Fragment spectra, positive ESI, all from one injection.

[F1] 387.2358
167.0708;1.000 [C9H11O3+] 193.0865;0.489 [C11H13O3+] 163.0758;0.416 [C10H11O2+] 355.1556;0.398 161.0602;0.294 [C10H9O2+] 131.0497;0.247 [C9H7O+] 107.0497;0.232 [C7H7O+] 387.2358;0.195 [C18H36NaO7+ precursor] 181.0865;0.177 [C10H13O3+] 133.0653;0.172 [C9H9O+] 105.0706;0.164 [C8H9+] 151.0758;0.146 [C9H11O2+] 137.0602;0.129 [C8H9O2+] 168.0739;0.125
Result: Ion C18H36NaO7+, likely [M+Na]+ of C18H36O7; structure open. Likely class: Fatty Acyls. This ion alone may not settle the call. tR 10.6 min.

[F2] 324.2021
85.0292;1.000 [C4H5O2+] 163.0606;0.670 [C6H11O5+] 127.0396;0.403 [C6H7O3+] 145.0501;0.391 [C6H9O4+] 109.1017;0.311 [C8H13+] 307.1906;0.239 67.0551;0.231 [C5H7+] 137.0602;0.191 [C8H9O2+] 69.0342;0.165 [C4H5O+] 95.0863;0.142 [C7H11+] 289.1799;0.130 261.0431;0.117 91.0397;0.115 [C3H7O3+] 81.0708;0.110 [C6H9+]
Result: Ion C14H30NO7+, likely [M+NH4]+ of C14H26O7; structure open. tR 10.8 min.

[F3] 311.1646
133.0653;1.000 [C9H9O+] 147.0808;1.000 [C10H11O+] 137.0601;0.970 [C8H9O2+] 121.0653;0.785 [C8H9O+] 311.1671;0.486 [C20H23O3+ precursor] 73.0292;0.319 135.0809;0.264 [C9H11O+] 107.0498;0.263 [C7H7O+] 91.0549;0.207 [C7H7+] 189.0914;0.204 [C12H13O2+] 279.1379;0.199 105.0705;0.162 [C8H9+] 239.1494;0.132 148.0843;0.124
Result: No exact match. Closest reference: Secoisolariciresinol, COc1cc(CC(CO)C(CO)Cc2ccc(O)c(OC)c2)ccc1O ([M+H-2H2O]+ 327.1591), shifted by -15.9949 (-O). 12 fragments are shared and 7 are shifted. That gives C20H23O3+. Treat the relationship as a lead only. tR 10.5 min.

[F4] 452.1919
273.1128;1.000 [C16H17O4+] 241.0865;0.499 [C15H13O3+] 107.0499;0.413 [C7H7O+] 213.0915;0.312 [C14H13O2+] 274.1162;0.217 85.0291;0.198 [C4H5O2+] 181.0644;0.105 242.0910;0.101 97.0289;0.081 [C5H5O2+] 127.0393;0.080 [C6H7O3+] 81.0704;0.070 [C6H9+] 291.1207;0.067 209.0597;0.065 255.1588;0.056
Result: Ion C22H30NO9+, likely [M+NH4]+ of C22H26O9; structure open. tR 10.2 min.

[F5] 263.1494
101.0239;1.000 [C4H5O3+] 85.0292;0.677 [C4H5O2+] 227.1273;0.610 125.0965;0.599 [C8H13O+] 97.1019;0.588 [C7H13+] 245.1365;0.441 127.0393;0.390 [C6H7O3+] 189.1127;0.390 [C9H17O4+ (C3H6O2 lost)] 81.0706;0.367 [C6H9+] 69.0343;0.325 [C4H5O+] 107.0862;0.286 [C8H11+] 55.0550;0.241 [C4H7+] 204.0662;0.228 97.0288;0.226 [C5H5O2+]
Result: Ion C12H23O6+, likely [M+H]+ of C12H22O6; structure open. tR 10.2 min.

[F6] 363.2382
291.1962;1.000 [C18H27O3+ (H8O4 lost)] 109.0654;0.424 [C7H9O+] 81.0705;0.380 [C6H9+] 95.0863;0.317 [C7H11+] 137.0599;0.313 [C8H9O2+] 107.0497;0.273 [C7H7O+] 292.1995;0.248 121.1015;0.239 [C9H13+] 93.0704;0.222 [C7H9+] 95.0497;0.221 [C6H7O+] 123.0809;0.220 [C8H11O+] 67.0550;0.217 [C5H7+] 69.0706;0.209 [C5H9+] 107.0859;0.208 [C8H11+]
Result: Ion C18H35O7+, likely [M+H]+ of C18H34O7; structure open. tR 10.4 min.

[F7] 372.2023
175.0759;1.000 [C11H11O2+] 167.0708;0.675 [C9H11O3+] 193.0865;0.519 [C11H13O3+] 355.1548;0.237 161.0601;0.116 [C10H9O2+] 147.0809;0.113 [C10H11O+] 133.0652;0.110 [C9H9O+] 187.0758;0.105 [C12H11O2+] 105.0706;0.103 [C8H9+] 126.0919;0.101 84.0816;0.082 119.0861;0.075 [C9H11+] 91.0550;0.064 [C7H7+] 132.0576;0.063
Result: Ion C18H30NO7+, likely [M+NH4]+ of C18H26O7; structure open. tR 11.0 min.

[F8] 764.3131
153.0550;1.000 [C8H9O3+] 325.1078;0.615 [C19H17O5+] 357.1341;0.583 [C20H21O6+] 339.1235;0.411 [C20H19O5+] 387.1451;0.389 [C21H23O7+] 111.0448;0.278 [C6H7O2+] 369.1339;0.245 125.0601;0.209 [C7H9O2+] 307.0970;0.175 [C19H15O4+] 121.0289;0.142 [C7H5O2+] 247.0972;0.124 [C14H15O4+] 167.0710;0.118 [C9H11O3+] 358.1378;0.106 326.1116;0.105
Result: Ion C37H50NO16+, likely [M+NH4]+ of C37H46O16; structure open. tR 10.9 min.

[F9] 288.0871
288.0874;1.000 [C15H14NO5+ precursor] 227.0582;0.250 [C13H9NO3+•] 245.0686;0.144 [C13H11NO4+•] 244.0610;0.143 [C13H10NO4+ (C2H4O lost)] 228.0644;0.099 202.0504;0.076 [C11H8NO3+ (C4H6O2 lost)] 260.0921;0.068 [C14H14NO4+ (CO lost)] 273.0637;0.054 [C14H11NO5+•] 259.0845;0.048 [C14H13NO4+•] 200.0711;0.044 [C12H10NO2+ (C3H4O3 lost)] 199.0631;0.035 [C12H9NO2+•] 229.0726;0.034 255.0531;0.030 [C14H9NO4+•] 216.0661;0.029 [C12H10NO3+ (C3H4O2 lost)]
Result: Ion C15H14NO5+, likely [M+H]+ of C15H13NO5; structure open. tR 10.6 min.

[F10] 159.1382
141.1278;1.000 [C9H17O+ (H2O lost)] 71.0864;0.534 [C5H11+ (C4H8O2 lost)] 99.0812;0.403 [C6H11O+ (C3H8O lost)] 71.0500;0.393 [C4H7O+ (C5H12O lost)] 114.0555;0.182 131.0861;0.182 142.1313;0.158 81.0706;0.140 [C6H9+ (C3H10O2 lost)] 72.0452;0.125 117.0704;0.104 69.0344;0.100 [C4H5O+ (C5H14O lost)] 114.0917;0.097 142.0870;0.086 68.0504;0.084
Result: Ion C9H19O2+, likely [M+H]+ of C9H18O2; structure open. tR 10.9 min.
Chance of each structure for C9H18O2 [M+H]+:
  1-hydroxynonan-4-one, CCCCCC(=O)CCCO 0.19
  other 0.81

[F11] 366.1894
366.1895;1.000 [C17H29NNaO6+ precursor] 107.0498;0.142 [C7H7O+] 229.0984;0.072 348.1798;0.067 [C17H27NNaO5+ (H2O lost)] 261.1464;0.062 [C14H22NaO3+] 279.1581;0.047 [C14H24NaO4+ (C3H5NO2 lost)] 335.1399;0.042 128.0323;0.034 [C3H7NNaO3+] 141.1276;0.032 [C9H17O+] 304.1880;0.032 349.1083;0.032 127.0392;0.030 [C6H7O3+] 204.0871;0.029 [C8H14NO5+] 309.1137;0.027
Result: Ion C17H29NNaO6+, likely [M+Na]+ of C17H29NO6; structure open. tR 10.9 min.

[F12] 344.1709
84.0815;1.000 327.0979;0.977 205.0713;0.830 [C8H13O6+] 102.0920;0.707 326.2345;0.589 327.2008;0.490 89.0605;0.454 [C4H9O2+] 137.0599;0.383 [C8H9O2+] 299.1033;0.376 85.0292;0.360 [C4H5O2+] 291.1948;0.345 81.0706;0.325 [C6H9+] 97.0291;0.307 [C5H5O2+] 127.0390;0.297 [C6H7O3+]
Result: Composition C16H26NO7+; not identified further. tR 10.5 min.

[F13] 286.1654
286.1664;1.000 [C14H24NO5+ precursor] 74.0609;0.818 [C3H8NO+] 222.1495;0.635 [C13H20NO2+ (CH2O2 + H2O lost)] 240.1600;0.629 [C13H22NO3+ (CH2O2 lost)] 106.0659;0.295 [C7H8N+] 180.1389;0.234 [C11H18NO+] 268.1554;0.172 [C14H22NO4+ (H2O lost)] 69.0706;0.127 [C5H9+] 95.0862;0.119 [C7H11+] 223.1521;0.116 241.1627;0.111 79.0549;0.111 [C6H7+] 121.0654;0.107 [C8H9O+] 194.1539;0.106 [C12H20NO+ (C2H4O4 lost)]
Result: Composition C14H24NO5+; not identified further. tR 10.5 min.

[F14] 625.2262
625.2277;1.000 [C31H38NaO12+ precursor] 205.0477;0.760 [C9H10NaO4+] 107.0498;0.093 [C7H7O+] 206.0512;0.082 429.1531;0.065 [C21H26NaO8+] 415.1381;0.051 [C20H24NaO8+] 218.0557;0.032
Result: Ion C31H38NaO12+, likely [M+Na]+ of C31H38O12; structure open. tR 10.8 min.

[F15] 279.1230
149.0237;1.000 [C8H5O3+] 117.0552;0.714 [C5H9O3+] 252.1024;0.370 57.0344;0.233 [C3H5O+] 57.0708;0.163 [C4H9+] 91.0549;0.127 [C7H7+] 105.0704;0.117 [C8H9+] 175.0756;0.112 [C11H11O2+] 150.0271;0.091 234.0933;0.090 107.0497;0.083 [C7H7O+] 163.0754;0.066 [C10H11O2+] 137.0598;0.064 [C8H9O2+] 131.0494;0.062 [C9H7O+]
Result: Composition C15H19O5+; not identified further. tR 10.4 min.

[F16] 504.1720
101.0240;1.000 [C4H5O3+] 85.0291;0.665 [C4H5O2+] 263.0768;0.448 [C10H15O8+] 127.0395;0.429 [C6H7O3+] 119.0345;0.409 [C4H7O4+] 145.0499;0.332 [C6H9O4+] 97.0292;0.202 [C5H5O2+] 245.0661;0.168 [C10H13O7+] 69.0343;0.156 [C4H5O+] 81.0342;0.117 [C5H5O+] 109.0290;0.112 [C6H5O2+] 73.0293;0.102 [C3H5O2+] 137.0602;0.097 [C8H9O2+] 279.0864;0.076
Result: Composition C21H30NO13+; not identified further. tR 10.2 min.

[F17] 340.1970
85.0292;1.000 [C4H5O2+] 145.0500;0.531 [C6H9O4+] 127.0396;0.383 [C6H7O3+] 97.0292;0.276 [C5H5O2+] 69.0343;0.188 [C4H5O+] 97.1018;0.134 [C7H13+] 109.0290;0.128 [C6H5O2+] 137.0597;0.127 [C8H9O2+] 163.0607;0.123 [C6H11O5+] 115.1124;0.120 [C7H15O+] 81.0344;0.105 [C5H5O+] 61.0293;0.096 [C2H5O2+] 205.0711;0.091 91.0398;0.083 [C3H7O3+]
Result: Ion C14H30NO8+, likely [M+NH4]+ of C14H26O8; structure open. tR 10.7 min.
Chance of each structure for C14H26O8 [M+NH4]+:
  CCCCCCC(OC1OC(CO)C(O)C(O)C1O)C(=O)O (in silico) 0.13
  other 0.87

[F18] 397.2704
397.2709;1.000 [C21H37N2O5+ precursor] 292.2278;0.905 [C18H30NO2+] 293.2315;0.183 138.1281;0.166 [C9H16N+] 310.2382;0.074 [C18H32NO3+ (C3H5NO2 lost)] 106.0505;0.067 [C3H8NO3+] 379.2604;0.056 [C21H35N2O4+ (H2O lost)] 68.0503;0.049 [C4H6N+] 60.0453;0.042 [C2H6NO+] 264.2327;0.041 [C17H30NO+] 67.0552;0.041 [C5H7+] 380.2456;0.039 [C21H34NO5+ (NH3 lost)]
Result: Ion C21H37N2O5+, likely [M+H]+ of C21H36N2O5; structure open. Likely class: Carboxylic acids and derivatives. tR 10.9 min.

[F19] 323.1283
323.1284;1.000 [C20H19O4+ precursor] 137.0602;0.982 [C8H9O2+] 161.0601;0.618 [C10H9O2+] 291.1023;0.550 [C19H15O3+ (CH4O lost)] 182.0816;0.421 164.0709;0.387 199.0759;0.370 [C13H11O2+] 231.0814;0.340 [C17H11O+ (C3H8O3 lost)] 292.1075;0.314 259.0761;0.253 [C18H11O2+ (C2H8O2 lost)] 263.1079;0.245 [C18H15O2+ (C2H4O2 lost)] 260.0819;0.205 203.0861;0.197 [C16H11+] 124.0763;0.193
Result: Composition C20H19O4+; not identified further. tR 10.3 min.

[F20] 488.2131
225.0765;1.000 [C11H13O5+] 91.0549;0.924 [C7H7+] 179.0709;0.788 [C10H11O3+] 145.0652;0.648 [C10H9O+] 189.0551;0.646 [C11H9O3+] 85.0291;0.522 [C4H5O2+] 207.0655;0.429 [C11H11O4+] 73.0293;0.258 [C3H5O2+] 117.0706;0.234 [C9H9+] 97.0289;0.183 [C5H5O2+] 107.0497;0.171 [C7H7O+] 127.0393;0.138 [C6H7O3+] 69.0343;0.113 [C4H5O+] 85.0655;0.079 [C5H9O+]
Result: Ion C22H34NO11+, likely [M+NH4]+ of C22H30O11; structure open. tR 10.9 min.

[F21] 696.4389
89.0604;1.000 [C4H9O2+] 133.0864;0.441 [C6H13O3+] 679.4137;0.410 [C30H63O16+ (NH3 lost)] 696.4405;0.369 [C30H66NO16+ precursor] 138.0554;0.231 177.1125;0.191 [C8H17O4+] 87.0447;0.186 [C4H7O2+] 680.4175;0.161 204.0871;0.134 [C8H14NO5+] 126.0554;0.110 221.1387;0.064 [C10H21O5+] 107.0496;0.062 [C7H7O+] 186.0762;0.056 [C8H12NO4+] 107.0706;0.053 [C4H11O3+]
Result: Composition C30H66NO16+; not identified further. tR 10.3 min.

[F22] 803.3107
803.3109;1.000 [C38H52NaO17+ precursor] 189.0526;0.859 [C9H10NaO3+] 444.1770;0.149 [C22H29NaO8+•] 641.2584;0.142 [C32H42NaO12+] 190.0574;0.086 642.2581;0.069 445.1812;0.066 429.1531;0.058 [C21H26NaO8+] 606.2289;0.058 352.1127;0.048 457.1832;0.037
Result: Ion C38H52NaO17+, likely [M+Na]+ of C38H52O17; structure open. Likely class: Lignan glycosides. tR 10.4 min.
Chance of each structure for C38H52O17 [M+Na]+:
  COc1cc(C(O)C(CO)Oc2c(OC)cc(CC(CO)C(CO)Cc3cc(OC)c(OC4OC(CO)C(O)C(O)C4O)c(OC)c3)cc2OC)ccc1O (in silico) 0.14
  other 0.86

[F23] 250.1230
250.1233;1.000 [C17H16NO+ precursor] 107.0497;0.497 [C7H7O+] 156.0812;0.233 [C11H10N+ (C6H6O lost)] 133.0653;0.167 [C9H9O+] 144.0812;0.156 [C10H10N+] 98.9849;0.146 121.0653;0.102 [C8H9O+] 129.0704;0.074 [C10H9+] 235.0990;0.071 105.0704;0.068 [C8H9+] 130.0656;0.057 [C9H8N+] 208.1340;0.048 234.0919;0.046 [C16H12NO+ (CH4 lost)] 215.0821;0.033
Result: Composition C17H16NO+; not identified further. tR 10.2 min.

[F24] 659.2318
659.2330;1.000 [C31H40NaO14+ precursor] 205.0476;0.610 [C9H10NaO4+] 206.0538;0.127 459.1648;0.123 [C22H28NaO9+] 445.1508;0.090 [C23H25O9+] 218.0564;0.085 [C10H11NaO4+•] 219.0638;0.066 [C10H12NaO4+] 249.0737;0.060 [C11H14NaO5+] 232.0720;0.056 86.0973;0.029 137.0602;0.027 [C8H9O2+] 107.0496;0.025 [C7H7O+]
Result: Ion C31H40NaO14+, likely [M+Na]+ of C31H40O14; structure open. tR 10.6 min.
Chance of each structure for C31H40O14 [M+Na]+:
  COc1cc(C(O)C(CO)Oc2ccc(C(O)C(CO)Oc3c(OC)cc(C(O)C(O)CO)cc3OC)cc2OC)ccc1O 0.09
  COc1cc(C(O)C(CO)Oc2c(OC)cc(C(O)C(CO)Oc3c(OC)cc(CO)cc3OC)cc2OC)cc(OC)c1O (in silico) 0.03
  other 0.88

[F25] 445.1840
445.1848;1.000 [C22H30NaO8+ precursor] 205.0713;0.451 [C8H13O6+] 85.0292;0.325 [C4H5O2+] 127.0396;0.284 [C6H7O3+] 109.0291;0.208 [C6H5O2+] 187.0606;0.157 [C8H11O5+] 69.0344;0.135 [C4H5O+] 81.0343;0.129 [C5H5O+] 97.0291;0.084 [C5H5O2+] 73.0292;0.084 [C3H5O2+] 91.0549;0.074 [C7H7+] 179.0708;0.074 [C10H11O3+] 145.0501;0.066 [C6H9O4+] 189.0550;0.060 [C11H9O3+]
Result: Ion C22H30NaO8+, likely [M+Na]+ of C22H30O8; structure open. Likely class: Dibenzylbutane lignans. This ion alone may not settle the call. tR 10.7 min.

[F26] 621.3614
136.0761;1.000 [C8H10NO+] 86.0972;0.558 [C5H12N+] 72.0816;0.473 [C4H10N+] 621.3597;0.331 [C30H49N6O8+ precursor] 185.1654;0.295 [C10H21N2O+] 409.2093;0.195 [C19H29N4O6+] 213.1603;0.175 [C11H21N2O2+] 246.1456;0.139 [C10H20N3O4+] 131.0495;0.121 [C9H7O+] 233.0927;0.113 [C12H13N2O3+] 164.0699;0.103 [C7H8N4O+•] 278.1143;0.096 [C13H16N3O4+] 604.3372;0.090 [C30H46N5O8+ (NH3 lost)] 376.2256;0.085 [C20H30N3O4+]
Result: Ion C30H49N6O8+, likely [M+H]+ of C30H48N6O8; structure open. tR 10.5 min.

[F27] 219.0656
219.0657;1.000 [C12H11O4+ precursor] 173.0602;0.362 [C11H9O2+ (CH2O2 lost)] 145.0652;0.223 [C10H9O+ (C2H2O3 lost)] 131.0497;0.205 [C9H7O+ (C3H4O3 lost)] 159.1172;0.101 133.1017;0.100 147.0444;0.083 [C9H7O2+ (C3H4O2 lost)] 105.0705;0.073 [C8H9+] 131.0862;0.070 [C10H11+ (C2O4 lost)] 174.0645;0.068 145.1016;0.065 93.0706;0.060 117.0704;0.057 [C9H9+] 107.0862;0.056
Result: Ion C12H11O4+, likely [M+H]+ of C12H10O4; structure open. tR 10.8 min.

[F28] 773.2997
773.2999;1.000 [C37H50NaO16+ precursor] 159.0421;0.555 [C8H8NaO2+] 189.0529;0.184 [C9H10NaO3+] 611.2479;0.116 [C31H40NaO11+] 322.1023;0.113 576.2177;0.094 561.1950;0.072 414.1664;0.060 [C21H27NaO7+•] 185.0429;0.055 [C6H10NaO5+] 160.0455;0.045 577.2189;0.023
Result: Ion C37H50NaO16+, likely [M+Na]+ of C37H50O16; structure open. Likely class: Lignan glycosides. tR 10.2 min.

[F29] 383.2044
383.2051;1.000 [C18H32NaO7+ precursor] 365.1943;0.158 [C18H30NaO6+ (H2O lost)] 203.1798;0.085 [C15H23+] 147.1171;0.056 [C11H15+] 366.1956;0.036 95.0863;0.028 [C7H11+] 195.1002;0.024 [C9H16NaO3+] 85.0289;0.023 [C4H5O2+] 105.0704;0.023 [C8H9+] 127.0395;0.021 [C6H7O3+] 133.1015;0.020 [C10H13+] 205.0710;0.020 [C8H13O6+] 81.0706;0.016 [C6H9+] 107.0495;0.015 [C7H7O+]
Result: Ion C18H32NaO7+, likely [M+Na]+ of C18H32O7; structure open. tR 10.2 min.

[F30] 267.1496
250.1233;1.000 [C17H16NO+ (NH3 lost)] 107.0497;0.490 [C7H7O+] 144.0812;0.303 [C10H10N+] 251.1267;0.253 156.0811;0.119 [C11H10N+] 133.0650;0.092 [C9H9O+] 235.0994;0.057
Result: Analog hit: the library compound | c1coc(CNCCc2c[nH]c3ccccc23)c1 | [M+H]+ | delta +26.0157 | +C2H2. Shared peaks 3, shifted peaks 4. That gives C17H18N2O ([M+H]+). The formula is firmer than the structure. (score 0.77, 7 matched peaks). tR 10.2 min.

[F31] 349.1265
349.1265;1.000 [C16H22NaO7+ precursor] 232.0713;0.335 [C11H13NaO4+•] 60.0454;0.174 107.0498;0.080 [C7H7O+] 233.0746;0.046 318.1092;0.022 217.0479;0.020 [C10H10NaO4+] 243.1141;0.019 177.0551;0.019 [C10H9O3+] 81.0706;0.017 [C6H9+] 95.0863;0.017 [C7H11+] 67.0549;0.016 [C5H7+] 171.0921;0.015 319.1160;0.015 [C15H20NaO6+ (CH2O lost)]
Result: Ion C16H22NaO7+, likely [M+Na]+ of C16H22O7; structure open. tR 11.0 min.
Chance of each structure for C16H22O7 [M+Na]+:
  COc1cc(C=CCO)cc(OC)c1OC(CO)COC(C)=O (in silico) 0.07
  COC(=O)C(C)(O)COc1c(OC)cc(C=CCO)cc1OC (in silico) 0.03
  other 0.90

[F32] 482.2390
209.0815;1.000 [C11H13O4+] 303.1233;0.370 [C17H19O5+] 271.0975;0.260 149.0603;0.238 [C9H9O2+] 210.0852;0.151 177.0551;0.125 [C10H9O3+] 85.0293;0.120 [C4H5O2+] 121.0652;0.115 [C8H9O+] 181.0866;0.111 [C10H13O3+] 304.1261;0.110 239.0699;0.089 211.0762;0.086 [C14H11O2+] 106.0419;0.082 193.0860;0.079 [C11H13O3+]
Result: Ion C24H36NO9+, likely [M+NH4]+ of C24H32O9; structure open. tR 10.7 min.

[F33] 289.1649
235.1333;1.000 [C14H19O3+ (3 H2O lost)] 253.1439;0.875 [C14H21O4+ (2 H2O lost)] 217.1234;0.639 [C14H17O2+ (H8O4 lost)] 121.0653;0.569 [C8H9O+] 228.0613;0.468 93.0705;0.382 [C7H9+] 147.1173;0.378 [C11H15+] 211.1335;0.339 [C12H19O3+ (C2H6O3 lost)] 175.1123;0.321 [C12H15O+] 95.0863;0.306 [C7H11+] 81.0706;0.287 [C6H9+] 193.1225;0.272 [C12H17O2+ (C2H8O4 lost)] 245.0635;0.240 169.1225;0.215 [C10H17O2+]
Result: Ion C14H25O6+, likely [M+H]+ of C14H24O6; structure open. tR 10.7 min.
Chance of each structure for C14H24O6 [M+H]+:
  3,10-dihydroxy-4,9-dimethyldodec-6-enedioic acid, CC(CC=CCC(C)C(O)CC(=O)O)C(O)CC(=O)O 0.15
  other 0.85

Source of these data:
Source: Cyrtopodium glutiniferum
Mass spectrometer: Q Exactive Plus
Preparation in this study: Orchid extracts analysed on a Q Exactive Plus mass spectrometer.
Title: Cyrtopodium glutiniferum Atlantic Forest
